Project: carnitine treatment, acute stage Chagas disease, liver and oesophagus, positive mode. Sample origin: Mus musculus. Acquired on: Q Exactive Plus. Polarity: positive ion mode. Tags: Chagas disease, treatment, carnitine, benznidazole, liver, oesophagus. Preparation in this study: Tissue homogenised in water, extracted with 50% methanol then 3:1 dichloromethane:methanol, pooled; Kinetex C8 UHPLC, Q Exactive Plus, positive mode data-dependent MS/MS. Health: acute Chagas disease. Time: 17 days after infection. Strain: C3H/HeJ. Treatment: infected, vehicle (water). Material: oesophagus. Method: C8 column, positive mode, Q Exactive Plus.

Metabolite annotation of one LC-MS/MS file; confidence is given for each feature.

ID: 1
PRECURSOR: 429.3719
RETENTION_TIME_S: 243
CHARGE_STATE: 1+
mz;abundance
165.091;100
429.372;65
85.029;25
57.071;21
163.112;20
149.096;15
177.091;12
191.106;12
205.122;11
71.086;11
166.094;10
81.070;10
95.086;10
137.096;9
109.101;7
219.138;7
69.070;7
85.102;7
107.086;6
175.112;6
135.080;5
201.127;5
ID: The ion is C29H49O2+. Confidence 0.99.
Peak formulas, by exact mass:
  429.372 = C29H49O2+ (precursor)
  219.138 = C14H19O2+
  205.122 = C13H17O2+
  201.127 = C14H17O+
  191.106 = C12H15O2+
  177.091 = C11H13O2+
  175.112 = C12H15O+
  165.091 = C10H13O2+
  163.112 = C11H15O+
  149.096 = C10H13O+
  137.096 = C9H13O+
  135.080 = C9H11O+
  109.101 = C8H13+
  107.086 = C8H11+
  95.086 = C7H11+
  85.102 = C6H13+
  85.029 = C4H5O2+
  81.070 = C6H9+
  71.086 = C5H11+
  69.070 = C5H9+
  57.071 = C4H9+

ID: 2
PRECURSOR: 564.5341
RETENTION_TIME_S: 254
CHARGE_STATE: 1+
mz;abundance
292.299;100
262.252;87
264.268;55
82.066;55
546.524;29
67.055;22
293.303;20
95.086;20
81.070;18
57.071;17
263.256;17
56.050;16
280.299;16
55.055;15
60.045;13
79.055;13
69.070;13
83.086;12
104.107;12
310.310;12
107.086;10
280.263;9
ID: Level 3: Cer 36:2;O2 | C36H69NO3 | [M+H]+.
Peak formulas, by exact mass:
  546.524 = C36H68NO2+
  310.310 = C20H40NO+
  292.299 = C20H38N+
  280.263 = C18H34NO+
  264.268 = C18H34N+
  262.252 = C18H32N+
  107.086 = C8H11+
  95.086 = C7H11+
  83.086 = C6H11+
  82.066 = C5H8N+
  81.070 = C6H9+
  79.055 = C6H7+
  69.070 = C5H9+
  67.055 = C5H7+
  60.045 = C2H6NO+
  57.071 = C4H9+
  56.050 = C3H6N+
  55.055 = C4H7+

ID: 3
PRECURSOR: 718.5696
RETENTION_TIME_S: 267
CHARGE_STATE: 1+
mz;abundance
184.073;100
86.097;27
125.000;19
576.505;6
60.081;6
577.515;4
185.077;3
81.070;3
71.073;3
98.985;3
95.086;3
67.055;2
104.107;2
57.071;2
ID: Level 3: PC O-32:1 | C40H80NO7P | [M+H]+.
Peak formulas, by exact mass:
  184.073 = C5H15NO4P+
  125.000 = C2H6O4P+
  86.097 = C5H12N+
  60.081 = C3H10N+

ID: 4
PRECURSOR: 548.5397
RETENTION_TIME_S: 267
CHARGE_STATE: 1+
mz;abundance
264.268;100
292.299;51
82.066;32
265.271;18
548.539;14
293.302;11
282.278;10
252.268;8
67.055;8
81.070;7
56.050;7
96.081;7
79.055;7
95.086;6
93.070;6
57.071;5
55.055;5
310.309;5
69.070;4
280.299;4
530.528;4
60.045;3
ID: The ion is C36H70NO2+. Confidence 1.00.
Peak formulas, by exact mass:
  548.539 = C36H70NO2+ (precursor)
  310.309 = C20H40NO+
  292.299 = C20H38N+
  282.278 = C18H36NO+
  264.268 = C18H34N+
  252.268 = C17H34N+
  96.081 = C6H10N+
  95.086 = C7H11+
  93.070 = C7H9+
  82.066 = C5H8N+
  81.070 = C6H9+
  79.055 = C6H7+
  69.070 = C5H9+
  67.055 = C5H7+
  57.071 = C4H9+
  56.050 = C3H6N+
  55.055 = C4H7+

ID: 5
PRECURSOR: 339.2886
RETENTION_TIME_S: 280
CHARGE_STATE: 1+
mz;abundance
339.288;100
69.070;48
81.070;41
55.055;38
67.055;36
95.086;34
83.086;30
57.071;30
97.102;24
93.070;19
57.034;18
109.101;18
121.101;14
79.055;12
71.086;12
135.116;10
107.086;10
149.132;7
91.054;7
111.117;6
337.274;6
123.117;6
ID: Likely formula C21H40O4 ([M+H-H2O]+, ion C21H39O3+). Confidence 0.97.
Peak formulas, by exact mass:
  339.288 = C21H39O3+ (precursor)
  149.132 = C11H17+
  135.116 = C10H15+
  123.117 = C9H15+
  121.101 = C9H13+
  111.117 = C8H15+
  109.101 = C8H13+
  107.086 = C8H11+
  97.102 = C7H13+
  95.086 = C7H11+
  93.070 = C7H9+
  91.054 = C7H7+
  83.086 = C6H11+
  81.070 = C6H9+
  79.055 = C6H7+
  71.086 = C5H11+
  69.070 = C5H9+
  67.055 = C5H7+
  57.071 = C4H9+
  57.034 = C3H5O+
  55.055 = C4H7+

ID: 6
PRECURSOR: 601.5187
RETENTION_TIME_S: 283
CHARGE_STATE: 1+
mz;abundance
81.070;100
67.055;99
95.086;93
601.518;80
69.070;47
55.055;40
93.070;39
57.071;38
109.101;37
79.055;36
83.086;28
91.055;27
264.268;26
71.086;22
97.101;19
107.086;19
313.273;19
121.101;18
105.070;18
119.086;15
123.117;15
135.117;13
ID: Likely formula C39H70O5 ([M+H-H2O]+, ion C39H69O4+). Confidence 0.90.
Peak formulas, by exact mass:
  601.518 = C39H69O4+ (precursor)
  313.273 = C19H37O3+
  135.117 = C10H15+
  123.117 = C9H15+
  121.101 = C9H13+
  119.086 = C9H11+
  109.101 = C8H13+
  107.086 = C8H11+
  105.070 = C8H9+
  97.101 = C7H13+
  95.086 = C7H11+
  93.070 = C7H9+
  91.055 = C7H7+
  83.086 = C6H11+
  81.070 = C6H9+
  79.055 = C6H7+
  71.086 = C5H11+
  69.070 = C5H9+
  67.055 = C5H7+
  57.071 = C4H9+
  55.055 = C4H7+

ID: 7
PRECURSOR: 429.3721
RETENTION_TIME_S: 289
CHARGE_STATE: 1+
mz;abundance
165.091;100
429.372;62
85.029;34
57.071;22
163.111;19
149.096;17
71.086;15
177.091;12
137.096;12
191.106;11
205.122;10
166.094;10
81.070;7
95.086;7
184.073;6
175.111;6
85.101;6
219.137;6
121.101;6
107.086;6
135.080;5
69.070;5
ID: The ion is C29H49O2+. Confidence 0.98.
Peak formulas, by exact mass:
  429.372 = C29H49O2+ (precursor)
  219.137 = C14H19O2+
  205.122 = C13H17O2+
  191.106 = C12H15O2+
  177.091 = C11H13O2+
  175.111 = C12H15O+
  165.091 = C10H13O2+
  163.111 = C11H15O+
  149.096 = C10H13O+
  137.096 = C9H13O+
  135.080 = C9H11O+
  121.101 = C9H13+
  107.086 = C8H11+
  95.086 = C7H11+
  85.101 = C6H13+
  85.029 = C4H5O2+
  81.070 = C6H9+
  71.086 = C5H11+
  69.070 = C5H9+
  57.071 = C4H9+
Chance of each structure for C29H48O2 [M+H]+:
  Cc1c(C)c2c(c(C)c1O)CCC(C)(C=CCC(C)CCCC(C)CCCC(C)C)O2: 0.26
  other: 0.74

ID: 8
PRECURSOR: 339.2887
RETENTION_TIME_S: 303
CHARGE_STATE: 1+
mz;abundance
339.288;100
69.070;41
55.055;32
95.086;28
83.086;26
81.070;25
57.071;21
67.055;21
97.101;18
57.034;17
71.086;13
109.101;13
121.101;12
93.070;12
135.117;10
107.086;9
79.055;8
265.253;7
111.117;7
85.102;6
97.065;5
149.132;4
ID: Likely formula C21H40O4 ([M+H-H2O]+, ion C21H39O3+). Confidence 0.95.
Peak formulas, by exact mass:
  339.288 = C21H39O3+ (precursor)
  265.253 = C18H33O+
  149.132 = C11H17+
  135.117 = C10H15+
  121.101 = C9H13+
  111.117 = C8H15+
  109.101 = C8H13+
  107.086 = C8H11+
  97.101 = C7H13+
  97.065 = C6H9O+
  95.086 = C7H11+
  93.070 = C7H9+
  85.102 = C6H13+
  83.086 = C6H11+
  81.070 = C6H9+
  79.055 = C6H7+
  71.086 = C5H11+
  69.070 = C5H9+
  67.055 = C5H7+
  57.071 = C4H9+
  57.034 = C3H5O+
  55.055 = C4H7+

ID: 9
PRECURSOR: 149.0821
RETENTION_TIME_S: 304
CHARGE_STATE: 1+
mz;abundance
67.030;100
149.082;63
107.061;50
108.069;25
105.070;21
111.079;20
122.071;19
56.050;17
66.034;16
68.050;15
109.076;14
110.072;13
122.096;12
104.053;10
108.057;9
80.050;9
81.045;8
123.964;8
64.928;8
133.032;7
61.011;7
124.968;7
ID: The ion is C7H9N4+. Confidence 0.97.
Peak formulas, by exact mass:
  149.082 = C7H9N4+ (precursor)
  122.071 = C6H8N3+
  110.072 = C5H8N3+
  109.076 = C6H9N2+
  108.069 = C6H8N2+•
  107.061 = C6H7N2+
  81.045 = C4H5N2+
  80.050 = C5H6N+
  68.050 = C4H6N+
  67.030 = C3H3N2+
  66.034 = C4H4N+
  56.050 = C3H6N+

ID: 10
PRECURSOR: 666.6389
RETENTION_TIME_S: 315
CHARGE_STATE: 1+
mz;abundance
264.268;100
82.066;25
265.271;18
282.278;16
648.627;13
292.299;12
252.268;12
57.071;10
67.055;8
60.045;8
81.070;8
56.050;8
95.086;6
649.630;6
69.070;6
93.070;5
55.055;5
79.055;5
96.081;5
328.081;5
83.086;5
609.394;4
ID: Likely formula C42H83NO4 ([M+H]+, ion C42H84NO4+). Confidence 0.97.
Peak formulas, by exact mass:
  648.627 = C42H82NO3+
  292.299 = C20H38N+
  282.278 = C18H36NO+
  264.268 = C18H34N+
  252.268 = C17H34N+
  96.081 = C6H10N+
  95.086 = C7H11+
  93.070 = C7H9+
  83.086 = C6H11+
  82.066 = C5H8N+
  81.070 = C6H9+
  79.055 = C6H7+
  69.070 = C5H9+
  67.055 = C5H7+
  60.045 = C2H6NO+
  57.071 = C4H9+
  56.050 = C3H6N+
  55.055 = C4H7+

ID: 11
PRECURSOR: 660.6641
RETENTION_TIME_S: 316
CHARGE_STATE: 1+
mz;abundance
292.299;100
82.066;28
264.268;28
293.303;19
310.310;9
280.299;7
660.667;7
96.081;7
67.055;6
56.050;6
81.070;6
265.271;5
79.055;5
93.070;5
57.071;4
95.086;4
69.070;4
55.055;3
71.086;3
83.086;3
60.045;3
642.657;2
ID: The ion is C44H86NO2+. Confidence 0.99.
Peak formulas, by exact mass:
  660.667 = C44H86NO2+ (precursor)
  310.310 = C20H40NO+
  292.299 = C20H38N+
  280.299 = C19H38N+
  264.268 = C18H34N+
  96.081 = C6H10N+
  95.086 = C7H11+
  93.070 = C7H9+
  82.066 = C5H8N+
  81.070 = C6H9+
  79.055 = C6H7+
  67.055 = C5H7+
  57.071 = C4H9+
  56.050 = C3H6N+

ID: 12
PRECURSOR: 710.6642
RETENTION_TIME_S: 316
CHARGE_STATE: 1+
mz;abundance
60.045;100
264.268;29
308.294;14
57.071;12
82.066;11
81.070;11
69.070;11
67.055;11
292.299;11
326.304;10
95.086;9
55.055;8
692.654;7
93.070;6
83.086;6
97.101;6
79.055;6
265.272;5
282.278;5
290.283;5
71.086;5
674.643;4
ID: The ion is C44H88NO5+. Confidence 0.99.
Peak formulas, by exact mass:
  692.654 = C44H86NO4+
  674.643 = C44H84NO3+
  326.304 = C20H40NO2+
  308.294 = C20H38NO+
  292.299 = C20H38N+
  282.278 = C18H36NO+
  264.268 = C18H34N+
  97.101 = C7H13+
  95.086 = C7H11+
  93.070 = C7H9+
  83.086 = C6H11+
  82.066 = C5H8N+
  81.070 = C6H9+
  79.055 = C6H7+
  71.086 = C5H11+
  69.070 = C5H9+
  67.055 = C5H7+
  60.045 = C2H6NO+
  57.071 = C4H9+
  55.055 = C4H7+

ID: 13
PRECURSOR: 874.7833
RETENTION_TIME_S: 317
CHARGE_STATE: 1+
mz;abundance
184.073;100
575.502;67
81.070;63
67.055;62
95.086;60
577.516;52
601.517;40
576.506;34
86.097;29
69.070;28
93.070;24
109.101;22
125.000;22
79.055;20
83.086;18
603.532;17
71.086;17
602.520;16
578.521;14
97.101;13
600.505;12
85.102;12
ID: Formula only (level 4): ion C55H104NO6+; adduct uncertain.
Peak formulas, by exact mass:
  601.517 = C39H69O4+
  575.502 = C37H67O4+
  184.073 = C9H12O4+•
  109.101 = C8H13+
  97.101 = C7H13+
  95.086 = C7H11+
  93.070 = C7H9+
  86.097 = C5H12N+
  85.102 = C6H13+
  83.086 = C6H11+
  81.070 = C6H9+
  79.055 = C6H7+
  71.086 = C5H11+
  69.070 = C5H9+
  67.055 = C5H7+

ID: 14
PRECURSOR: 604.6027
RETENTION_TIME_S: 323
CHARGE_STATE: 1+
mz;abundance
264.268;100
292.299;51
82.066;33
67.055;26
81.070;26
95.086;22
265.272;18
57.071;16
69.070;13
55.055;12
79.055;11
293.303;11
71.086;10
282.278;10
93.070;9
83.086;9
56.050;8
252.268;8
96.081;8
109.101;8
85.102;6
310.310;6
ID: The ion is C40H78NO2+. Confidence 0.99.
Peak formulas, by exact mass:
  310.310 = C20H40NO+
  292.299 = C20H38N+
  282.278 = C18H36NO+
  264.268 = C18H34N+
  252.268 = C17H34N+
  109.101 = C8H13+
  96.081 = C6H10N+
  95.086 = C7H11+
  93.070 = C7H9+
  85.102 = C6H13+
  83.086 = C6H11+
  82.066 = C5H8N+
  81.070 = C6H9+
  79.055 = C6H7+
  71.086 = C5H11+
  69.070 = C5H9+
  67.055 = C5H7+
  57.071 = C4H9+
  56.050 = C3H6N+
  55.055 = C4H7+

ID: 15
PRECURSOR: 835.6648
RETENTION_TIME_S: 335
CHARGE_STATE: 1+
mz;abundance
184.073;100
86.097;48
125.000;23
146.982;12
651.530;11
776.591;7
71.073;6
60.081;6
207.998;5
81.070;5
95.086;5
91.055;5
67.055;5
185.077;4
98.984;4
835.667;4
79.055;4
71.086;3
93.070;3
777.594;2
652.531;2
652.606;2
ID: The ion is C47H93N2NaO6P+. Confidence 0.92.
Peak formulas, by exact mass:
  835.667 = C47H93N2NaO6P+ (precursor)
  776.591 = C44H84NNaO6P+
  207.998 = C3H8NNaO6P+
  146.982 = C2H5NaO4P+
  95.086 = C7H11+
  91.055 = C7H7+
  86.097 = C5H12N+
  81.070 = C6H9+
  67.055 = C5H7+
  60.081 = C3H10N+

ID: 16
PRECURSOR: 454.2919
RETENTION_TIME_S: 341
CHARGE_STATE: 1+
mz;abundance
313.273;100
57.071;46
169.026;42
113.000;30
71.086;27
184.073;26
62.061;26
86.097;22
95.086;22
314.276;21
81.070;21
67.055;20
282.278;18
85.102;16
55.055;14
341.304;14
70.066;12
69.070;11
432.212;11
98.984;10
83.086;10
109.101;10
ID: The ion is C21H45NO7P+. Confidence 0.99.
Peak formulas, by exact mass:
  313.273 = C19H37O3+
  282.278 = C18H36NO+
  184.073 = C5H15NO4P+
  169.026 = C4H10O5P+
  113.000 = CH6O4P+
  109.101 = C8H13+
  98.984 = H4O4P+
  95.086 = C7H11+
  86.097 = C5H12N+
  85.102 = C6H13+
  83.086 = C6H11+
  81.070 = C6H9+
  71.086 = C5H11+
  70.066 = C4H8N+
  69.070 = C5H9+
  67.055 = C5H7+
  62.061 = C2H8NO+
  57.071 = C4H9+
  55.055 = C4H7+

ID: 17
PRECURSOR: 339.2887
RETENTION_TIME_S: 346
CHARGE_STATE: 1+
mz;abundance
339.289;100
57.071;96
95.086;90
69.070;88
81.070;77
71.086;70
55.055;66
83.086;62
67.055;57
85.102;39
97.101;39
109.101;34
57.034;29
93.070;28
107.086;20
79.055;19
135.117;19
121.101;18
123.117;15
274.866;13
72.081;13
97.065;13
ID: The ion is C21H39O3+. Likely class: Glycerolipids. Possibly formed in the source. Confidence 1.00.
Peak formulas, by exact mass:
  339.289 = C21H39O3+ (precursor)
  135.117 = C10H15+
  123.117 = C9H15+
  121.101 = C9H13+
  109.101 = C8H13+
  107.086 = C8H11+
  97.101 = C7H13+
  97.065 = C6H9O+
  95.086 = C7H11+
  93.070 = C7H9+
  85.102 = C6H13+
  83.086 = C6H11+
  81.070 = C6H9+
  79.055 = C6H7+
  71.086 = C5H11+
  69.070 = C5H9+
  67.055 = C5H7+
  57.071 = C4H9+
  57.034 = C3H5O+
  55.055 = C4H7+

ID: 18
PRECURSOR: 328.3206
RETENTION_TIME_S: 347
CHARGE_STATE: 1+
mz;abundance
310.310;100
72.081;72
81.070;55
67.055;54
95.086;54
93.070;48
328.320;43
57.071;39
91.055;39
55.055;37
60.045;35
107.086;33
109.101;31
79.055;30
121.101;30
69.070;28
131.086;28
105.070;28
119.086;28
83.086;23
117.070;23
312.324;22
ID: The ion is C20H42NO2+. Confidence 1.00.
Peak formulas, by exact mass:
  328.320 = C20H42NO2+ (precursor)
  310.310 = C20H40NO+
  121.101 = C9H13+
  119.086 = C9H11+
  109.101 = C8H13+
  107.086 = C8H11+
  105.070 = C8H9+
  95.086 = C7H11+
  93.070 = C7H9+
  91.055 = C7H7+
  83.086 = C6H11+
  81.070 = C6H9+
  79.055 = C6H7+
  72.081 = C4H10N+
  69.070 = C5H9+
  67.055 = C5H7+
  60.045 = C2H6NO+
  57.071 = C4H9+
  55.055 = C4H7+

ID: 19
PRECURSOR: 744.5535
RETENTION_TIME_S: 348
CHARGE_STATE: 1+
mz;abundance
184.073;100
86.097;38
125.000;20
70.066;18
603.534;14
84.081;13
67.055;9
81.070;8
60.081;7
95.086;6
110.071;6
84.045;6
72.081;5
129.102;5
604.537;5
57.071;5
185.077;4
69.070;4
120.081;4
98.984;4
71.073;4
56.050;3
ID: The ion is C41H79NO8P+. Likely class: Glycerophospholipids. Confidence 0.99.
Peak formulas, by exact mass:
  603.534 = C39H71O4+
  184.073 = C5H15NO4P+
  125.000 = C2H6O4P+
  95.086 = C7H11+
  86.097 = C5H12N+
  84.081 = C5H10N+
  84.045 = C4H6NO+
  81.070 = C6H9+
  72.081 = C4H10N+
  70.066 = C4H8N+
  67.055 = C5H7+
  60.081 = C3H10N+
  57.071 = C4H9+

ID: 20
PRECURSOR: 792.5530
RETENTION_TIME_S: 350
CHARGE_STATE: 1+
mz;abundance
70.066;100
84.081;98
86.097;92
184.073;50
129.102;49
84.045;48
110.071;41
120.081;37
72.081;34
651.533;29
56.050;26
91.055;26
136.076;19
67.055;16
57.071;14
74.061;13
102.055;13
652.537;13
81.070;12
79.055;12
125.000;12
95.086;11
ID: Formula only (level 4): ion C45H79NO8P+; adduct uncertain.
Peak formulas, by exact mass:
  184.073 = C5H15NO4P+
  136.076 = C8H10NO+
  125.000 = C2H6O4P+
  120.081 = C8H10N+
  102.055 = C4H8NO2+
  95.086 = C7H11+
  91.055 = C7H7+
  86.097 = C5H12N+
  84.081 = C5H10N+
  84.045 = C4H6NO+
  81.070 = C6H9+
  79.055 = C6H7+
  74.061 = C3H8NO+
  72.081 = C4H10N+
  70.066 = C4H8N+
  67.055 = C5H7+
  57.071 = C4H9+
  56.050 = C3H6N+
